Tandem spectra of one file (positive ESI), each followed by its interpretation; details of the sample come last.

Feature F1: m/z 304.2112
55.0545 [62] [C4H7+] 57.0337 [17] 60.0809 [92] [C3H10N+] 69.0335 [22] 70.0651 [32] 72.0807 [52] [C4H10N+] 83.0853 [33] 84.0442 [12] 84.0807 [15] 85.0283 [999] [C4H5O2+] 86.0963 [51] [C5H12N+] 97.1011 [28] 103.0389 [29] 110.0711 [10] 113.0595 [231] [C6H9O2+] 120.0807 [25] 124.0754 [20] 125.0958 [41] [C8H13O+] 130.0649 [11] 132.0807 [28] 144.0806 [21] 144.1015 [30] 145.0494 [48] [C6H9O4+] 146.0598 [10] 146.1172 [11] 159.0914 [43] 170.0592 [14] 180.1017 [44] 181.1051 [60] 188.0702 [22] 205.0966 [21] 227.1273 [22] 245.1380 [26] 287.1377 [31] 304.2112 [646] [C15H30NO5+ precursor]
Result: CAR 8:0;O, C15H29NO5, [M+H]+; acylcarnitine by its class-specific fragments. Retention 143 s.

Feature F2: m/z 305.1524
55.0545 [73] [C4H7+] 57.0337 [47] [C3H5O+] 58.9952 [93] [C2H3S+] 61.0107 [36] 67.0542 [171] [C5H7+] 70.0651 [69] [C4H8N+] 71.0855 [66] [C5H11+] 76.0215 [325] [C2H6NS+] 81.0697 [47] [C6H9+] 83.0854 [40] [C6H11+] 85.0282 [95] [C4H5O2+] 86.0315 [45] 86.0963 [137] [C5H12N+] 89.0054 [110] [C3H5OS+] 97.1010 [51] [C7H13+] 100.0214 [116] [C4H6NS+] 107.0853 [33] 109.1010 [155] [C8H13+] 110.0711 [35] 113.0595 [47] [C6H9O2+] 116.0163 [120] [C4H6NOS+] 126.1273 [49] [C8H16N+] 127.1115 [216] [C8H15O+] 132.1020 [33] 144.0112 [48] [C5H6NO2S+] 146.0269 [34] 159.0835 [999] [C8H15OS+] 162.0217 [208] [C5H8NO3S+] 172.0787 [32] 179.0482 [286] [C5H11N2O3S+] 180.1016 [204] [C10H14NO2+] 184.1150 [42] [C10H18NS+] 213.1051 [57] [C10H17N2OS+] 259.1106 [151] [C11H19N2O3S+] 287.1419 [626] [C13H23N2O3S+] 305.1543 [35] [C13H25N2O4S+ precursor]
Result: C13H25N2O4S+; most likely C13H24N2O4S as [M+H]+. No structure assigned. Class: Carboxylic acids and derivatives. Estimated probability 0.92. Retention 144 s.

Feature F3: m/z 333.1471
56.0497 [63] [C3H6N+] 58.9952 [57] [C2H3S+] 67.0542 [95] [C5H7+] 69.0698 [54] [C5H9+] 72.0807 [28] [C4H10N+] 74.0058 [39] [C2H4NS+] 76.0214 [49] [C2H6NS+] 79.0541 [33] [C6H7+] 81.0697 [38] [C6H9+] 86.0057 [207] [C3H4NS+] 86.0962 [30] [C5H12N+] 88.0214 [31] [C3H6NS+] 91.0540 [63] [C7H7+] 93.0697 [86] [C7H9+] 95.0853 [65] [C7H11+] 97.0105 [161] [C5H5S+] 107.0853 [35] [C8H11+] 109.1010 [129] [C8H13+] 116.0162 [159] [C4H6NOS+] 119.0853 [62] [C9H11+] 137.0959 [148] [C9H13O+] 154.1223 [102] [C9H16NO+] 162.0215 [47] [C5H8NO3S+] 166.1222 [28] [C10H16NO+] 169.0678 [80] [C9H13OS+] 172.1328 [80] [C9H18NO2+] 177.0325 [53] 184.1326 [90] [C10H18NO2+] 195.0834 [52] [C11H15OS+] 212.1099 [325] [C11H18NOS+] 230.1199 [163] [C11H20NO2S+] 230.1388 [120] [C11H20NO4+] 240.1047 [108] [C12H18NO2S+] 298.1101 [125] [C14H20NO4S+] 315.1364 [50] [C14H23N2O4S+] 333.1471 [999] [C14H25N2O5S+ precursor]
Result: Ion formula C14H25N2O5S+; adduct and structure open. Class: Carboxylic acids and derivatives. Estimated probability 0.96. Retention 142 s.

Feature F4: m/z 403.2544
56.0497 [28] 60.0445 [36] 69.0698 [34] 70.0651 [205] [C4H8N+] 72.0807 [124] [C4H10N+] 74.0599 [68] [C3H8NO+] 84.0443 [59] [C4H6NO+] 84.0807 [55] [C5H10N+] 86.0962 [999] [C5H12N+] 87.0552 [19] 110.0711 [43] [C5H8N3+] 113.0707 [19] 116.0704 [40] 120.0806 [52] [C8H10N+] 129.0656 [17] 129.1019 [35] 131.0813 [52] [C5H11N2O2+] 132.1017 [41] [C6H14NO2+] 141.0655 [20] 143.1176 [44] [C7H15N2O+] 157.1331 [29] 159.0764 [44] [C6H11N2O3+] 159.0915 [17] 173.1282 [55] [C8H17N2O2+] 187.1437 [22] 201.1230 [35] 203.1386 [24] 215.1388 [18] 219.1334 [28] 227.1387 [17] 233.1486 [24] 239.1499 [17] 245.1855 [85] [C12H25N2O3+] 254.1493 [63] [C12H20N3O3+] 272.1599 [75] [C12H22N3O4+] 385.2454 [21]
Result: C18H35N4O6+; most likely C18H34N4O6 as [M+H]+. No structure assigned. Class: Polypeptides. Estimated probability 0.97. Retention 140 s.

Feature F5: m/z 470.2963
56.0497 [19] 69.0699 [37] 70.0651 [507] [C4H8N+] 72.0807 [52] [C4H10N+] 83.0602 [82] [C4H7N2+] 84.0442 [173] [C4H6NO+] 84.0806 [46] [C5H10N+] 86.0962 [999] [C5H12N+] 101.0708 [55] [C4H9N2O+] 110.0711 [47] [C5H8N3+] 115.0863 [21] 116.0704 [238] [C5H10NO2+] 120.0805 [33] 129.0656 [86] [C5H9N2O2+] 129.1020 [28] 130.0860 [17] 141.0655 [30] 143.1176 [47] [C7H15N2O+] 152.1067 [34] 169.1331 [37] 171.1123 [24] 196.1441 [105] [C10H18N3O+] 197.1282 [115] [C10H17N2O2+] 214.1546 [130] [C10H20N3O2+] 224.1389 [50] [C11H18N3O2+] 225.1230 [16] 226.1181 [32] 229.1542 [233] [C11H21N2O3+] 242.1494 [297] [C11H20N3O3+] 300.1913 [15] 327.2382 [61] [C16H31N4O3+] 337.2225 [23] 338.2066 [15] 355.2331 [184] [C17H31N4O4+] 452.2864 [38] 470.3021 [29]
Result: C22H40N5O6+; most likely C22H39N5O6 as [M+H]+. No structure assigned. Estimated probability 0.99. Retention 141 s.
Ranked candidates for C22H39N5O6 [M+H]+: Gln-Leu-Leu-Pro, CC(C)CC(NC(=O)C(N)CCC(N)=O)C(=O)NC(CC(C)C)C(=O)N1CCCC1C(=O)O 0.08; CCC(C)C(NC(=O)C(N)CCC(N)=O)C(=O)NC(CC(C)C)C(=O)N1CCCC1C(=O)O (in silico) 0.05; other 0.87

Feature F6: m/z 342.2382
69.0698 [10] [C5H9+] 70.0650 [999] [C4H8N+] 72.0807 [15] 86.0962 [226] [C5H12N+] 116.0703 [30] 130.0859 [14] 183.1488 [253] [C10H19N2O+] 199.1800 [11] 211.1436 [190] [C11H19N2O2+] 229.1541 [204] [C11H21N2O3+] 245.1854 [29] 342.2377 [145] [C17H32N3O4+ precursor]
Result: diprotin A, C17H31N3O4, [M+H]+, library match (level 2). SMILES CCC(C)C(N)C(=O)N1CCCC1C(=O)NC(C(=O)O)C(C)CC No standard was run, so an isomer is possible. Belongs to Carboxylic acids and derivatives. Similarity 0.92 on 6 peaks. Retention 140 s.

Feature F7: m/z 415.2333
69.0698 [47] [C5H9+] 70.0651 [999] [C4H8N+] 72.0807 [310] [C4H10N+] 84.0443 [63] [C4H6NO+] 84.0807 [53] [C5H10N+] 86.0962 [925] [C5H12N+] 107.0490 [128] [C7H7O+] 110.0710 [39] 116.0705 [32] 120.0805 [46] [C8H10N+] 129.1019 [32] 130.0650 [155] [C9H8N+] 132.0805 [119] [C9H10N+] 137.0596 [153] [C8H9O2+] 142.0648 [35] 143.1177 [84] [C7H15N2O+] 155.0813 [32] 159.0914 [298] [C10H11N2+] 170.0597 [437] [C11H8NO+] 171.1131 [42] [C8H15N2O2+] 199.1802 [66] [C11H23N2O+] 220.1328 [104] [C13H18NO2+] 227.1747 [45] [C12H23N2O2+] 229.1543 [338] [C11H21N2O3+] 237.1594 [87] [C13H21N2O2+] 239.1174 [27] 245.1857 [71] [C12H25N2O3+] 250.1433 [88] [C14H20NO3+] 256.1434 [51] [C15H18N3O+] 267.1122 [33] 267.1352 [26] 267.1706 [72] [C14H23N2O3+] 284.1385 [80] [C16H18N3O2+] 284.1961 [29] 398.2059 [155] [C22H28N3O4+] 415.2293 [267] [C22H31N4O4+ precursor]
Result: C22H31N4O4+; most likely C22H30N4O4 as [M+H]+. No structure assigned. Estimated probability 1.00. Retention 147 s.
Ranked candidates for C22H30N4O4 [M+H]+: CCC(C)C(NC(=O)C1CCCN1C(=O)C(N)Cc1c[nH]c2ccccc12)C(=O)O 0.49; CC(C)CC(NC(=O)C1CCCN1C(=O)C(N)Cc1c[nH]c2ccccc12)C(=O)O 0.05; other 0.46

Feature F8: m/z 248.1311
55.0545 [59] [C4H7+] 57.0337 [90] [C3H5O+] 57.0701 [22] 58.9952 [42] [C2H3S+] 61.0108 [35] 62.9900 [26] 67.0542 [208] [C5H7+] 69.0699 [32] 71.0490 [18] 71.0855 [54] [C5H11+] 76.0215 [101] [C2H6NS+] 77.0054 [15] 79.0540 [22] 81.0698 [29] 83.0855 [31] 85.0646 [10] 86.0962 [19] 86.9898 [23] 89.0054 [121] [C3H5OS+] 97.1010 [42] [C7H13+] 99.0803 [18] 105.0003 [47] [C3H5O2S+] 107.0853 [23] 109.1010 [178] [C8H13+] 120.0808 [23] 121.0840 [14] 122.0268 [621] [C3H8NO2S+] 127.1115 [355] [C8H15O+] 148.0427 [16] 159.0835 [999] [C8H15OS+] 202.1250 [15] 230.1197 [18] 248.1305 [140] [C11H22NO3S+ precursor]
Result: C11H22NO3S+; most likely C11H21NO3S as [M+H]+. No structure assigned. Class: Carboxylic acids and derivatives. Estimated probability 0.99. Retention 144 s.
Ranked candidates for C11H21NO3S [M+H]+: CCCCCC(=O)CCSCC(N)C(=O)O (in silico) 0.16; other 0.84

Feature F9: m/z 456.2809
56.0497 [34] 69.0698 [36] 70.0651 [999] [C4H8N+] 72.0807 [110] [C4H10N+] 74.0599 [40] 84.0442 [55] [C4H6NO+] 84.0806 [104] [C5H10N+] 86.0962 [483] [C5H12N+] 87.0551 [32] 110.0711 [120] [C5H8N3+] 116.0703 [33] 120.0805 [66] [C8H10N+] 125.0707 [59] [C6H9N2O+] 127.0863 [34] 129.1019 [53] [C6H13N2O+] 136.0756 [34] 138.0912 [17] 141.1019 [44] [C7H13N2O+] 143.1175 [24] 155.0812 [28] 155.1176 [52] [C8H15N2O+] 183.1126 [29] 183.1488 [54] [C10H19N2O+] 195.0752 [29] 200.1390 [101] [C9H18N3O2+] 211.1435 [20] 212.1023 [42] [C9H14N3O3+] 220.1442 [31] 228.1339 [51] [C10H18N3O3+] 229.1542 [512] [C11H21N2O3+] 237.1225 [19] 245.1859 [24] 266.1493 [31] 308.1598 [36] 325.1863 [93] [C15H25N4O4+] 456.2827 [67] [C21H38N5O6+ precursor]
Result: C21H38N5O6+; most likely C21H37N5O6 as [M+H]+. No structure assigned. Class: Polypeptides. Estimated probability 0.98. Retention 140 s.

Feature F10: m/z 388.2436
56.0497 [100] [C3H6N+] 68.0494 [12] 69.0698 [113] [C5H9+] 70.0651 [116] [C4H8N+] 72.0807 [106] [C4H10N+] 73.0840 [20] 84.0442 [619] [C4H6NO+] 84.0807 [41] [C5H10N+] 86.0962 [999] [C5H12N+] 87.0995 [15] 96.0442 [36] 98.0598 [548] [C5H8NO+] 101.0596 [40] 110.0710 [21] 116.0704 [405] [C5H10NO2+] 120.0806 [56] [C8H10N+] 124.1118 [32] 129.0656 [255] [C5H9N2O2+] 129.1020 [37] 132.1017 [252] [C6H14NO2+] 141.0656 [18] 143.0813 [101] [C6H11N2O2+] 144.0654 [25] 152.1067 [87] [C9H14NO+] 176.0915 [12] 184.1329 [358] [C10H18NO2+] 197.1282 [195] [C10H17N2O2+] 199.1796 [12] 211.1437 [817] [C11H19N2O2+] 225.1227 [50] [C11H17N2O3+] 229.1542 [815] [C11H21N2O3+] 239.1385 [521] [C12H19N2O3+] 245.1854 [37] 257.1488 [284] [C12H21N2O4+] 370.2329 [227] [C18H32N3O5+] 388.2417 [32] [C18H34N3O6+ precursor]
Result: C18H34N3O6+; most likely C18H33N3O6 as [M+H]+. No structure assigned. Estimated probability 1.00. Retention 141 s.

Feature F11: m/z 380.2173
56.0497 [74] [C3H6N+] 58.0653 [38] 69.0698 [52] [C5H9+] 70.0650 [23] 73.0395 [16] 74.0599 [217] [C3H8NO+] 84.0442 [58] [C4H6NO+] 84.0805 [12] 86.0962 [480] [C5H12N+] 98.0962 [14] 101.0707 [208] [C4H9N2O+] 119.0812 [10] 120.0805 [92] [C8H10N+] 124.1118 [27] 126.0912 [18] 126.1275 [20] 142.1223 [127] [C8H16NO+] 143.1176 [60] [C7H15N2O+] 166.0859 [49] [C9H12NO2+] 169.1334 [13] 187.1437 [999] [C9H19N2O2+] 215.1385 [340] [C10H19N2O3+] 279.1702 [10]
Result: C19H30N3O5+; most likely C19H29N3O5 as [M+H]+. No structure assigned. Class: Polypeptides. Estimated probability 0.99. Retention 139 s.
Ranked candidates for C19H29N3O5 [M+H]+: Thr-Ile-Phe, CCC(C)C(NC(=O)C(N)C(C)O)C(=O)NC(Cc1ccccc1)C(=O)O 0.44; Thr-Leu-Phe, CC(C)CC(NC(=O)C(N)C(C)O)C(=O)NC(Cc1ccccc1)C(=O)O 0.07; other 0.49

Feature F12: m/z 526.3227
60.0445 [29] 70.0650 [933] [C4H8N+] 72.0807 [39] 84.0442 [17] 84.0806 [33] 86.0962 [303] [C5H12N+] 87.0551 [27] 110.0710 [23] 116.0703 [202] [C5H10NO2+] 120.0804 [23] 128.1067 [14] 129.1019 [22] 136.0755 [15] 173.1281 [186] [C8H17N2O2+] 183.1487 [11] 201.1230 [67] [C9H17N2O3+] 211.1438 [14] 213.1229 [999] [C10H17N2O3+] 314.2069 [22] 326.2064 [26]
Result: Ion formula C25H44N5O7+; adduct and structure open. Class: Polypeptides. Estimated probability 0.97. Retention 140 s.

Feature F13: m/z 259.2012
69.0699 [47] [C5H9+] 86.0962 [999] [C5H12N+] 130.0649 [10] 146.1173 [292] [C7H16NO2+] 199.1803 [28] 259.2013 [100] [C13H27N2O3+ precursor]
Result: C13H27N2O3+; most likely C13H26N2O3 as [M+H]+. No structure assigned. Class: Carboxylic acids and derivatives. Estimated probability 0.98. Retention 144 s.

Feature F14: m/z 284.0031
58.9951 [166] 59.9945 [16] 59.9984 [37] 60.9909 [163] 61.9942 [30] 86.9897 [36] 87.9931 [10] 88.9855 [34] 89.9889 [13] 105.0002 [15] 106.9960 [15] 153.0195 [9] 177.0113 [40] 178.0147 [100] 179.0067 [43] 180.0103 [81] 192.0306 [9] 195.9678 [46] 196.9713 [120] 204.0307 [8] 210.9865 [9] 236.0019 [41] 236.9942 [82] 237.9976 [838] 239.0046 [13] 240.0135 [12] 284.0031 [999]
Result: Unassigned. Retention 148 s.

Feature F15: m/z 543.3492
56.0497 [20] 60.0445 [21] 69.0699 [54] [C5H9+] 70.0651 [320] [C4H8N+] 72.0807 [111] [C4H10N+] 84.0443 [71] [C4H6NO+] 84.0806 [78] [C5H10N+] 86.0962 [999] [C5H12N+] 87.0551 [35] 101.0708 [27] 102.0548 [28] 110.0711 [44] [C5H8N3+] 115.0499 [28] 120.0805 [40] [C8H10N+] 129.1020 [53] [C6H13N2O+] 130.0496 [50] [C5H8NO3+] 132.1017 [47] [C6H14NO2+] 141.0657 [33] 143.1176 [28] 147.0761 [62] [C5H11N2O3+] 171.1125 [32] 186.0870 [46] [C7H12N3O3+] 187.1074 [20] 199.1801 [115] [C11H23N2O+] 202.0819 [21] 203.1387 [25] 227.1750 [55] [C12H23N2O2+] 228.1338 [31] 229.1541 [62] [C11H21N2O3+] 271.1756 [20] 284.1961 [40] 299.1707 [70] [C13H23N4O4+] 317.1814 [67] [C13H25N4O5+] 384.2595 [32] 412.2550 [56] [C19H34N5O5+] 543.3504 [53] [C25H47N6O7+ precursor]
Result: Ion formula C25H47N6O7+; adduct and structure open. Another ion of the same compound would help confirm this. Estimated probability 0.91. Retention 141 s.

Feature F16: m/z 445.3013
55.0545 [39] 56.0497 [58] [C3H6N+] 58.0653 [26] 70.0651 [108] [C4H8N+] 72.0807 [516] [C4H10N+] 74.0599 [428] [C3H8NO+] 84.0443 [45] [C4H6NO+] 84.0807 [35] 86.0963 [999] [C5H12N+] 101.0709 [15] 102.0549 [16] 110.0710 [15] 116.0704 [11] 120.0806 [20] 128.1068 [20] 129.1019 [22] 132.1018 [110] [C6H14NO2+] 136.0757 [11] 143.1175 [11] 157.1334 [13] 169.1331 [18] 173.1281 [30] 185.1646 [305] [C10H21N2O+] 187.1438 [66] [C9H19N2O2+] 197.1281 [27] 201.1230 [40] [C9H17N2O3+] 213.1594 [208] [C11H21N2O2+] 215.1386 [74] [C10H19N2O3+] 233.1492 [632] [C10H21N2O4+] 243.1334 [35] 245.1860 [14] 296.1956 [24] 314.2068 [134] [C15H28N3O4+] 332.2181 [19] 427.2904 [87] [C21H39N4O5+] 445.3018 [15] [C21H41N4O6+ precursor]
Result: C21H41N4O6+; most likely C21H40N4O6 as [M+H]+. No structure assigned. Estimated probability 0.99. Retention 142 s.

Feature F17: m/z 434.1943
55.0545 [54] [C4H7+] 56.0497 [45] [C3H6N+] 58.9952 [103] [C2H3S+] 61.0108 [44] [C2H5S+] 67.0543 [146] [C5H7+] 70.0651 [199] [C4H8N+] 71.0855 [116] [C5H11+] 72.0808 [67] [C4H10N+] 76.0215 [587] [C2H6NS+] 83.0604 [43] [C4H7N2+] 84.0443 [237] [C4H6NO+] 84.0806 [60] [C5H10N+] 86.0963 [184] [C5H12N+] 89.0054 [96] [C3H5OS+] 97.1012 [50] [C7H13+] 99.0803 [76] [C6H11O+] 109.1010 [128] [C8H13+] 110.0712 [58] [C5H8N3+] 116.0163 [137] [C4H6NOS+] 120.0806 [68] [C8H10N+] 127.1115 [223] [C8H15O+] 129.0654 [60] [C5H9N2O2+] 130.0496 [77] [C5H8NO3+] 142.0318 [48] [C6H8NOS+] 144.0111 [70] [C5H6NO2S+] 159.0834 [883] [C8H15OS+] 162.0217 [273] [C5H8NO3S+] 177.0324 [42] 179.0481 [328] 184.1152 [60] [C10H18NS+] 202.1257 [211] [C10H20NOS+] 233.0584 [58] 287.1419 [999] [C13H23N2O3S+] 305.1522 [130] [C13H25N2O4S+] 359.1628 [208] [C16H27N2O5S+] 434.1947 [92] [C18H32N3O7S+ precursor]
Result: C18H32N3O7S+; most likely C18H31N3O7S as [M+H]+. No structure assigned. Class: Carboxylic acids and derivatives. Estimated probability 0.96. Retention 145 s.
Ranked candidates for C18H31N3O7S [M+H]+: CCCCCC(=O)CCSCC(NC(=O)CCC(N)C(=O)O)C(=O)NCC(=O)O (in silico) 0.21; other 0.79

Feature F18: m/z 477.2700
55.0544 [11] 56.0497 [70] [C3H6N+] 58.0653 [29] 69.0698 [34] 70.0651 [441] [C4H8N+] 72.0807 [57] [C4H10N+] 73.0395 [11] 74.0599 [158] [C3H8NO+] 84.0443 [72] [C4H6NO+] 84.0806 [50] [C5H10N+] 86.0962 [487] [C5H12N+] 101.0708 [179] [C4H9N2O+] 102.0548 [13] 103.0540 [29] 110.0711 [92] [C5H8N3+] 116.0704 [703] [C5H10NO2+] 120.0805 [999] [C8H10N+] 124.1117 [22] 126.0911 [19] 126.1276 [15] 129.1019 [28] 132.1017 [31] 136.0752 [18] 142.1224 [89] [C8H16NO+] 143.1176 [48] [C7H15N2O+] 169.1331 [18] 183.1491 [11] 187.1437 [795] [C9H19N2O2+] 215.1386 [423] [C10H19N2O3+] 221.1277 [25] 229.1541 [12] 249.1230 [27] 263.1385 [723] [C14H19N2O3+] 317.1852 [44] [C18H25N2O3+] 362.2065 [178] [C19H28N3O4+] 477.2747 [23] [C24H37N4O6+ precursor]
Result: C24H37N4O6+; most likely C24H36N4O6 as [M+H]+. No structure assigned. Class: Polypeptides. Estimated probability 1.00. Retention 142 s.
Ranked candidates for C24H36N4O6 [M+H]+: CCC(C)C(NC(=O)C(N)C(C)O)C(=O)NC(Cc1ccccc1)C(=O)N1CCCC1C(=O)O (in silico) 0.19; CC(C)CC(NC(=O)C(N)C(C)O)C(=O)NC(Cc1ccccc1)C(=O)N1CCCC1C(=O)O (in silico) 0.03; other 0.78

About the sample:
Species: Mus musculus
Instrument: Q Exactive
Material: stomach tissue
Stomach position: right
Health: uninfected
Method: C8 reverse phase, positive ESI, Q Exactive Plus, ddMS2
Time: 89 days
Study: Mice GIMap Stomach Positive
Repository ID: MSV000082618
